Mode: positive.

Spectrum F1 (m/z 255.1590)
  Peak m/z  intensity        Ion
   95.0855         63   C7H11+
  109.1012        176   C8H13+
  125.0963         45  C8H13O+
  137.0962         59  C9H13O+
  139.0750        105 C8H11O2+
  149.1323        115  C11H17+
  151.1479        108  C11H19+
  153.0909         34
  167.1433         79 C11H19O+ loss of C3H4O3
  191.1434         39
  193.1588         49 C13H21O+ loss of CH2O3
  195.1378       1000 C12H19O2+ loss of C2H4O2
  255.1583        123 C14H23O4+ precursor
Assignment: Ion formula C14H23O4+; adduct and structure open. Retention time: 249 s.

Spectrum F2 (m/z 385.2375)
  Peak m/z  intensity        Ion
   79.0545        234    C6H7+
   81.0700        425    C6H9+
   91.0543        238    C7H7+
   95.0492        201   C6H7O+
   97.1012        994   C7H13+
  117.0698        672    C9H9+
  123.0441        333  C7H7O2+
  129.0699        556   C10H9+
  131.0855       1000  C10H11+
  143.0856        196  C11H11+
  145.1011        241  C11H13+
  155.0854        323  C12H11+
  157.1011        424  C12H13+
  167.0857        442  C13H11+
  169.1009        402  C13H13+
  171.1167        203  C13H15+
  181.1020        256  C14H13+
  195.1161        203  C15H15+
  197.1324        201  C15H17+
  207.1168        383  C16H15+
  225.1272        184 C16H17O+
  253.1224        227 C17H17O2+
Assignment: Ion formula C24H33O4+; adduct and structure open. Retention time: 261 s.

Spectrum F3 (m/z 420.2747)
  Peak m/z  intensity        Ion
   79.0544        309    C6H7+
   81.0701        383    C6H9+
   91.0542        302    C7H7+
   93.0700        553    C7H9+
   95.0854        343   C7H11+
   97.1011        483   C7H13+
  117.0699        912    C9H9+
  119.0855        286   C9H11+
  121.1011        277   C9H13+
  123.0441        328  C7H7O2+
  129.0698        661   C10H9+
  131.0856       1000  C10H11+
  141.0698        306   C11H9+
  145.1014        400  C11H13+
  155.0856        445  C12H11+
  157.1010        427  C12H13+
  167.0853        576  C13H11+
  169.1013        525  C13H13+
  171.1169        330  C13H15+
  181.1014        309  C14H13+
  207.1172        478  C16H15+
  367.2278        283 C24H31O3+ loss of 2 H2O + NH3
Assignment: Ion formula C24H38NO5+; adduct and structure open. Retention time: 261 s.

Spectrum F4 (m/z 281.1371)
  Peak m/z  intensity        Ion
   81.0337         38
   82.9451         48
   83.0494         91   C5H7O+
   85.0285        136  C4H5O2+
   87.0442         39
   91.0389         52  C3H7O3+
  107.0855        660   C8H11+
  111.0442        106  C6H7O2+
  119.0854         54   C9H11+
  129.0547         89  C6H9O3+
  135.0804       1000  C9H11O+
  147.0651         54 C6H11O4+
Assignment: Ion formula C15H21O5+; adduct and structure open. Retention time: 290 s.
Ranked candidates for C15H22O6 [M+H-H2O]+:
  Cc1ccc(C2OC(CO)C(O)C(C(O)CO)O2)cc1C, p=9%
  Cc1ccc(C2OCC(O)C(C(O)C(O)CO)O2)c(C)c1, p=5%
  other, p=86%

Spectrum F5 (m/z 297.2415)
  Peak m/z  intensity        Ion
   81.0701        448    C6H9+
   83.0860        196   C6H11+
   93.0703        159    C7H9+
   95.0856        542   C7H11+
  107.0858        215   C8H11+
  109.1012        355   C8H13+
  121.1016        187   C9H13+
  123.1169         72   C9H15+
  133.1016         52  C10H13+
  135.1170        165  C10H15+
  149.1325         88  C11H17+
  158.9276         60
  161.1330         50  C12H17+
  176.9375         56
  204.9332         55
  214.9188         56
  232.9275        396
  243.2112         64 C18H27+ loss of 3 H2O
  250.9387        302
  261.2201        274
  279.2317       1000 C18H31O2+ loss of H2O
  297.2432        195 C18H33O3+ precursor
Assignment: Ion formula C18H33O3+; adduct and structure open. Retention time: 291 s.

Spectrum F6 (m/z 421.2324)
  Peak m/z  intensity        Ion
   80.9481         40
   90.9766         38
  141.0887          9
  146.9817        286 C2H5NaO4P+
  158.9646         13
  203.0440         62 C6H13NaO4P+
  216.9222         14
  221.0549        108 C6H15NaO5P+
  226.9509         10
  321.1434        279 C12H27NaO6P+
  421.2325       1000 C18H39NaO7P+ precursor
Assignment: Likely formula C18H39O7P ([M+Na]+, ion C18H39NaO7P+). Likely class: Organic phosphoric acids and derivatives. Retention time: 316 s.
Ranked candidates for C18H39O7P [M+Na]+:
  Tri(butoxyethyl)phosphate, CCCCOCCOP(=O)(OCCOCCCC)OCCOCCCC, p=17%
  other, p=83%

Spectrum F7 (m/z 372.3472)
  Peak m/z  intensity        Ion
   81.0700        595    C6H9+
   83.0856        830   C6H11+
   90.9766         99
   93.0702        113    C7H9+
   95.0854        510   C7H11+
   97.1012       1000   C7H13+
  109.1010        480   C8H13+
  111.1167        454   C8H15+
  121.1016        100   C9H13+
  123.1172        130   C9H15+
  125.1323         99   C9H17+
  133.1013         91  C10H13+
  135.1174        118  C10H15+
  147.1166         87  C11H15+
  161.1325        128  C12H17+
  175.1497         87
  189.1638         88  C14H21+
  283.2643        230 C18H35O2+ loss of C4H11NO
  301.2899        283 C22H37+ loss of H9NO3
  319.2986        422 C22H39O+ loss of 2 H2O + NH3
  337.3105        118 C22H41O2+ loss of H2O + NH3
  354.3367        269 C22H44NO2+ loss of H2O
Assignment: Ion formula C22H46NO3+; adduct and structure open. Retention time: 317 s.

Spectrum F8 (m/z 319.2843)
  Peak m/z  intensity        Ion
   85.1013        246   C6H13+
   87.0434         37
   89.0597       1000
  107.0706         60 C4H11O3+
  133.0857        171
  151.0969        431 C6H15O4+
Assignment: [M+H]+ of Triethylene Glycol Monododecyl Ether (C18H38O4); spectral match. CCCCCCCCCCCCOCCOCCOCCO Chain, branch and double-bond positions are not determined. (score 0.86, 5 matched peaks). Retention time: 329 s.

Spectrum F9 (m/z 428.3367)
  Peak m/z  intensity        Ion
   81.0700        504    C6H9+
   83.0856        353   C6H11+
   93.0701        147    C7H9+
   95.0855        685   C7H11+
   97.1011        504   C7H13+
  107.0855        149   C8H11+
  109.1014        347   C8H13+
  111.1168        247   C8H15+
  114.0913         73 C6H12NO+
  119.0855         71   C9H11+
  121.1011        262   C9H13+
  123.1169        283   C9H15+
  135.1171        184  C10H15+
  147.1175         74  C11H15+
  149.1326        154  C11H17+
  161.1326         82  C12H17+
  175.1483        146  C13H19+
  301.2884        435  C22H37+
  319.2993       1000 C22H39O+
  336.3256        785 C22H42NO+ loss of C2H4O4
  354.3360        167 C22H44NO2+ loss of C2H2O3
  355.3209        144 C22H43O3+ loss of C2H3NO2
Assignment: Ion formula C24H46NO5+; adduct and structure open. Retention time: 331 s.

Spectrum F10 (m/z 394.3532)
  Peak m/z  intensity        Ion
   82.9453         39
   85.1013        163   C6H13+
   89.0597       1000
  107.0706         37
  133.0861        424
  151.0964         41 C6H15O4+
  177.1119        124
  195.1227        451 C8H19O5+
  227.2007         52
  377.3261        310 C21H45O5+ loss of NH3
Assignment: Likely formula C21H44O5 ([M+NH4]+, ion C21H48NO5+). Likely class: Organooxygen compounds. Retention time: 337 s.
Ranked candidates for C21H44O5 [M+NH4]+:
  2-[2-[2-(2-tridecoxyethoxy)ethoxy]ethoxy]ethanol, CCCCCCCCCCCCCOCCOCCOCCOCCO, p=13%
  2-[2-[2-(2-tridecan-7-yloxyethoxy)ethoxy]ethoxy]ethanol, CCCCCCC(CCCCCC)OCCOCCOCCOCCO, p=6%
  CCCCCCCCCCCC(C)OCCOCCOCCOCCO (in silico), p=4%
  other, p=77%

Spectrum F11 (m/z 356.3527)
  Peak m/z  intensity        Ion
   81.0700        204    C6H9+
   83.0856        311   C6H11+
   85.1014         73   C6H13+
   95.0855        238   C7H11+
   97.0647         74   C6H9O+
   97.1012        327   C7H13+
  100.0757         99 C5H10NO+
  107.0853         70   C8H11+
  109.1012        169   C8H13+
  111.0804         81  C7H11O+
  111.1167        150   C8H15+
  114.0915        115 C6H12NO+
  121.1011        132   C9H13+
  123.1167        114   C9H15+
  135.1168        201  C10H15+
  139.1115         83  C9H15O+
  149.1326        115  C11H17+
  163.1484         80  C12H19+
  303.3039        230 C22H39+ loss of 2 H2O + NH3
  310.3102        150 C20H40NO+ loss of C2H6O
  321.3147        287 C22H41O+ loss of H2O + NH3
  338.3415       1000 C22H44NO+ loss of H2O
Assignment: Ion formula C22H46NO2+; adduct and structure open. Likely class: Fatty Acyls. Retention time: 338 s.

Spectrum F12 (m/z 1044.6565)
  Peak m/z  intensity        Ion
  156.0269         19
  267.1670         54
  320.2310        156 C16H31N3NaO2+
  348.2289         22
  360.2150         33
  365.2524         77
  366.2371         27
  368.1800         28
  375.2736         37
  391.2680        293
  463.2522         78
  481.2640        173
  558.3865         28
  594.3476         77
  657.4540         53
  684.4677         17
  707.4297         83
  728.4925         75
  800.4807         65
  818.4862         29
  931.5735         34
 1044.6576       1000 C52H91N7NaO13+ precursor
Assignment: [M+Na]+, C52H91N7O13, CC(C)CCCCCCCCC1CC(=O)NC(CCC(=O)O)C(=O)NC(CC(C)C)C(=O)NC(CC(C)C)C(=O)NC(C(C)C)C(=O)NC(CC(=O)O)C(=O)NC(CC(C)C)C(=O)NC(CC(C)C)C(=O)O1, Surfactin B [level 2] Chain isomers are possible. Compound class: Peptidomimetics. Retention time: 339 s.

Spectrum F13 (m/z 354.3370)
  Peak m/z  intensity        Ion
   81.0701        570    C6H9+
   83.0857        723   C6H11+
   85.1012         98   C6H13+
   95.0856        660   C7H11+
   97.1013       1000   C7H13+
  103.0754        449 C5H11O2+
  107.0857         87   C8H11+
  109.1012        372   C8H13+
  111.1168        443   C8H15+
  121.1012        190   C9H13+
  123.1168        106   C9H15+
  125.1326        104   C9H17+
  137.1326        180  C10H17+
  147.1168        177  C11H15+
  161.1325         95  C12H17+
  165.1274         77 C11H17O+
  189.1633         77  C14H21+
  301.2893        202 C22H37+ loss of 2 H2O + NH3
  309.3140        105
  319.3004        448 C22H39O+ loss of H2O + NH3
  337.3080        162
  354.3377        406 C22H44NO2+ precursor
Assignment: Ion formula C22H44NO2+; adduct and structure open. Retention time: 340 s.

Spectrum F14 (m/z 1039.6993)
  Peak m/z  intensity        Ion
   84.0445        213  C4H6NO+
   86.0965       1000  C5H12N+
  102.0550        109 C4H8NO2+
  130.0498         85 C5H8NO3+
  154.1587         74 C10H20N+
  183.1129         78 C9H15N2O2+
  185.1650         84 C10H21N2O+
  199.1805        381 C11H23N2O+
  201.1233        241 C9H17N2O3+
  213.1601         65 C11H21N2O2+
  227.1757        335 C12H23N2O2+
  229.1185        148 C10H17N2O4+
  328.1867        127 C15H26N3O5+
  338.2331        239
  342.2019        106 C16H28N3O5+
  356.2429        239 C19H34NO5+
  441.2711        115
  451.3160         67
  469.3278        116
  582.4112         77
  685.4501        244
 1022.6705         67
Assignment: [M+NH4]+ of C52H91N7O13: Surfactin B, CC(C)CCCCCCCCC1CC(=O)NC(CCC(=O)O)C(=O)NC(CC(C)C)C(=O)NC(CC(C)C)C(=O)NC(C(C)C)C(=O)NC(CC(=O)O)C(=O)NC(CC(C)C)C(=O)NC(CC(C)C)C(=O)O1, or an isomer much like it. Likely class: Peptidomimetics. Retention time: 340 s.
Ranked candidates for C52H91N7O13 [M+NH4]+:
  Surfactin B, CC(C)CCCCCCCCC1CC(=O)NC(CCC(=O)O)C(=O)NC(CC(C)C)C(=O)NC(CC(C)C)C(=O)NC(C(C)C)C(=O)NC(CC(=O)O)C(=O)NC(CC(C)C)C(=O)NC(CC(C)C)C(=O)O1, p=17%
  Surfactin, CCCCCCCCCCCC1CC(=O)NC(CCC(=O)O)C(=O)NC(CC(C)C)C(=O)NC(CC(C)C)C(=O)NC(C(C)C)C(=O)NC(CC(=O)O)C(=O)NC(CC(C)C)C(=O)NC(CC(C)C)C(=O)O1, p=9%
  CCC(C)C1NC(=O)C(CC(C)C)NC(=O)C(CC(=O)O)NC(=O)C(C(C)C)NC(=O)C(CC(C)C)NC(=O)C(CC(C)C)NC(=O)C(CCC(=O)O)NC(=O)CC(CCCCCCCCC(C)C)OC1=O, p=6%
  CCC(C)CCCCCCCC1CC(=O)NC(CCC(=O)O)C(=O)NC(CC(C)C)C(=O)NC(CC(C)C)C(=O)NC(C(C)C)C(=O)NC(CC(=O)O)C(=O)NC(CC(C)C)C(=O)NC(CC(C)C)C(=O)O1, p=4%
  other, p=64%

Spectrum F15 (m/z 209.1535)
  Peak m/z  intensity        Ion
   79.0544        243    C6H7+
   81.0701        992    C6H9+
   83.0857        180   C6H11+
   91.0543        140    C7H7+
   93.0700        341    C7H9+
   95.0856       1000   C7H11+
   97.0650        190   C6H9O+
  107.0857        465   C8H11+
  109.1012        205   C8H13+
  111.0807        128 C7H11O+ loss of C6H10O
  114.0916        110
  121.1008        202 C9H13+ loss of C4H8O2
  131.0855        379 C10H11+ loss of C3H10O2
  147.1167        151 C11H15+ loss of C2H6O2
  149.0965        162 C10H13O+ loss of C3H8O
  149.1325        312 C11H17+ loss of C2H4O2
  163.1479        185 C12H19+ loss of CH2O2
  166.1226        100
  173.1325        719 C13H17+ loss of 2 H2O
  174.1362        105
  191.1433        266 C13H19O+ loss of H2O
  209.1537        764 C13H21O2+ precursor
Assignment: Ion formula C13H21O2+; adduct and structure open. Retention time: 346 s.

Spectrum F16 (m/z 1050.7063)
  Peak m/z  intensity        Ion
   84.0445        177  C4H6NO+
   86.0965       1000  C5H12N+
  102.0551        127 C4H8NO2+
  130.0500         62 C5H8NO3+
  154.1593         47 C10H20N+
  170.1181         72 C9H16NO2+
  183.1133         57 C9H15N2O2+
  199.1803        320 C11H23N2O+
  201.1234        179 C9H17N2O3+
  227.1757        248 C12H23N2O2+
  229.1179        108 C10H17N2O4+
  240.2328         65 C15H30NO+
  245.1862         74 C12H25N2O3+
  283.2010         32
  342.2023        167 C16H28N3O5+
  352.2477        135 C20H34NO4+
  370.2591        150
  409.2791         53 C20H41O8+
  455.2857        144
  483.3420         78
  596.4283         54
  699.4669        169
Assignment: Likely formula C54H95N7O13 ([M+H]+, ion C54H96N7O13+). Likely class: Peptidomimetics. Retention time: 348 s.
Ranked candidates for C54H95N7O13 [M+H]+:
  CC(C)CCCCCCCCCC1CC(=O)NC(CCC(=O)O)C(=O)NC(CC(C)C)C(=O)NC(CC(C)C)C(=O)NC(CC(C)C)C(=O)NC(CC(=O)O)C(=O)NC(CC(C)C)C(=O)NC(CC(C)C)C(=O)O1 (in silico), p=19%
  [Ile4,7]Surfactin, CCCCCCCCCCCCC1CC(=O)NC(CCC(=O)O)C(=O)NC(CC(C)C)C(=O)NC(CC(C)C)C(=O)NC(C(C)CC)C(=O)NC(CC(=O)O)C(=O)NC(CC(C)C)C(=O)NC(C(C)CC)C(=O)O1, p=3%
  other, p=78%

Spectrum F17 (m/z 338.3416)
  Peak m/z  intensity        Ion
   81.0701        308    C6H9+
   83.0857        445   C6H11+
   85.1013        150   C6H13+
   93.0699        101    C7H9+
   95.0856        328   C7H11+
   97.0651        110   C6H9O+
   97.1012        479   C7H13+
  100.0759        159 C5H10NO+
  109.1012        157   C8H13+
  111.0806        125  C7H11O+
  111.1168        154   C8H15+
  114.0915        112 C6H12NO+
  121.1013        139   C9H13+
  123.1170        124   C9H15+
  128.1076         98 C7H14NO+
  135.1169        244  C10H15+
  149.1324        153  C11H17+
  163.1482         88  C12H19+
  177.1640         80  C13H21+
  303.3046        306 C22H39+ loss of H2O + NH3
  321.3150        364 C22H41O+ loss of NH3
  338.3417       1000 C22H44NO+ precursor
Assignment: Ion formula C22H44NO+; adduct and structure open. Likely class: Fatty Acyls. Retention time: 348 s.

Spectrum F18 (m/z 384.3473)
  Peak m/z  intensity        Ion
   81.0703        147    C6H9+
   83.0857        242   C6H11+
   85.1014         43   C6H13+
   93.0701         34
   95.0856        156   C7H11+
   97.0651         54   C6H9O+
   97.1012        245   C7H13+
  100.0759         51 C5H10NO+
  107.0862        101   C8H11+
  109.1017        140   C8H13+
  111.0806         51  C7H11O+
  111.1173        140   C8H15+
  114.0919        106 C6H12NO+
  121.1018         55   C9H13+
  123.1174         44   C9H15+
  125.0964         37
  128.1075         42 C7H14NO+
  135.1172        147  C10H15+
  149.1332        117  C11H17+
  303.3046        170 C22H39+ loss of CH7NO3
  321.3154        235 C22H41O+ loss of CH5NO2
  338.3418       1000 C22H44NO+ loss of CH2O2
Assignment: Likely formula C23H45NO3 ([M+H]+, ion C23H46NO3+). Retention time: 349 s.
Ranked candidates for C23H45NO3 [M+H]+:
  23-amino-23-oxotricosanoic acid, NC(=O)CCCCCCCCCCCCCCCCCCCCCC(=O)O, p=14%
  other, p=86%

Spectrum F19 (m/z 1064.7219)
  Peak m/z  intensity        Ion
   84.0446        125  C4H6NO+
   86.0966       1000  C5H12N+
  102.0550        132 C4H8NO2+
  130.0498         62 C5H8NO3+
  154.1594         43 C10H20N+
  183.1129         42 C9H15N2O2+
  185.1651         40 C10H21N2O+
  199.1805        288 C11H23N2O+
  200.1654         43 C11H22NO2+
  201.1236        220 C9H17N2O3+
  227.1755        279 C12H23N2O2+
  229.1185        116 C10H17N2O4+
  268.2637         43 C17H34NO+
  328.1861        127 C15H26N3O5+
  342.2020         52 C16H28N3O5+
  380.2788        177 C22H38NO4+
  395.2659         44 C20H35N4O4+
  398.2889         59
  441.2713        147
  493.3578         44 C35H45N2+
  624.4666         44
  685.4524        213
Assignment: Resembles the [M+H]+ spectrum of Surfactin B (CC(C)CCCCCCCCC1CC(=O)NC(CCC(=O)O)C(=O)NC(CC(C)C)C(=O)NC(CC(C)C)C(=O)NC(C(C)C)C(=O)NC(CC(=O)O)C(=O)NC(CC(C)C)C(=O)NC(CC(C)C)C(=O)O1, m/z 1022.6748); the precursor differs by +C3H6. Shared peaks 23, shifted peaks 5. That gives C55H97N7O13 ([M+H]+). Reads as C3H6 more (longer chain). The formula is firmer than the structure. Retention time: 355 s.

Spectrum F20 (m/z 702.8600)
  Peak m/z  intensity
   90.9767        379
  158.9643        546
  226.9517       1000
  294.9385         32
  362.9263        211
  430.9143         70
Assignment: Unassigned. Retention time: 405 s.

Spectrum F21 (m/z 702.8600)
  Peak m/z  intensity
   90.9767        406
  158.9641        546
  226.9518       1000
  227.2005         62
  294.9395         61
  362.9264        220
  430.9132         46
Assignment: Unassigned. Retention time: 410 s.

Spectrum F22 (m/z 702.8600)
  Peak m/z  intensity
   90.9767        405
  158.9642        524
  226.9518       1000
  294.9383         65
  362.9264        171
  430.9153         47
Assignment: Unknown. Retention time: 421 s.

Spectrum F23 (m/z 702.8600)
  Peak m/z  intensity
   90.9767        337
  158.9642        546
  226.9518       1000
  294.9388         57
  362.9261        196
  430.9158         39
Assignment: No confident match or formula. Retention time: 426 s.

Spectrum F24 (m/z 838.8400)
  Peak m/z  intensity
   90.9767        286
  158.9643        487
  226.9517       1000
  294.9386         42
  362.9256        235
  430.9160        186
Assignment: No annotation. Retention time: 429 s.

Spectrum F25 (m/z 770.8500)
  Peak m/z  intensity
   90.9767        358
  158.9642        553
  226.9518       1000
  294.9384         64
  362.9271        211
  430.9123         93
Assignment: No annotation. Retention time: 429 s.

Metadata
Organism or sample type: Bacillus amyloliquefaciens
MS platform: Q Exactive
Genotype: wild type
Medium: King's B agar
Strain: FZB42
Treatment: monoculture
Time: 48 h
Title: PCL1606-amyloliquefaciens defin
Keywords: bacterial interactions
MassIVE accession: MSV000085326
